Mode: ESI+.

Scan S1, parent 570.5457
534.5266 / 100 "C35H68NO2+ (loss of 2 H2O)", 270.2793 / 44 "C17H36NO+", 252.2683 / 24 "C17H34N+", 535.5274 / 23, 516.5116 / 12, 552.5364 / 11 "C35H70NO3+ (loss of H2O)", 288.2908 / 11 "C17H38NO2+", 283.2815 / 9, 553.5387 / 8, 95.0864 / 7 "C7H11+", 161.1320 / 7 "C12H17+", 284.2921 / 7, 312.3251 / 6 "C20H42NO+", 153.1271 / 6 "C10H17O+"
Composition C35H72NO4+; not identified further. (p = 0.97). tR 505 s.

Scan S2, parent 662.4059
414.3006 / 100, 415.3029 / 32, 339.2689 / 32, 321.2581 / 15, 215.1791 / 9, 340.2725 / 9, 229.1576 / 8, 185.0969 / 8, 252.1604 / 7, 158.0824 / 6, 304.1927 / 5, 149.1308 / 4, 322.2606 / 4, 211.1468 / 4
No annotation. tR 370 s.

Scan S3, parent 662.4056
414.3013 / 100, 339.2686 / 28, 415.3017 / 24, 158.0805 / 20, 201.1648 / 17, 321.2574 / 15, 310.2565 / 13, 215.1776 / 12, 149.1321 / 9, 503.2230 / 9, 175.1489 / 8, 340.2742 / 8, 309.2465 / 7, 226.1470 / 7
No annotation. tR 365 s.

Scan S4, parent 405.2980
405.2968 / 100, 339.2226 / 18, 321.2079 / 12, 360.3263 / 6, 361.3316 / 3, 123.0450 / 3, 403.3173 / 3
Unassigned. tR 431 s.

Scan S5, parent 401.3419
137.0598 / 100 "C8H9O2+", 177.0910 / 29 "C11H13O2+", 163.0750 / 13 "C10H11O2+", 191.1068 / 11 "C12H15O2+", 138.0623 / 5, 178.0948 / 4, 151.0757 / 4, 109.0658 / 3, 120.0813 / 3, 121.0667 / 3, 327.2291 / 3, 97.1008 / 3, 149.0966 / 3
Composition C27H45O2+; not identified further. Class: Prenol lipids. (p = 0.99). tR 416 s.
Possible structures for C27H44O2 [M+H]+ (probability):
- CC(=CCCC1(C)CCc2cc(O)cc(C)c2O1)CCCC(C)CCCC(C)C, p=0.30
- something else, p=0.70
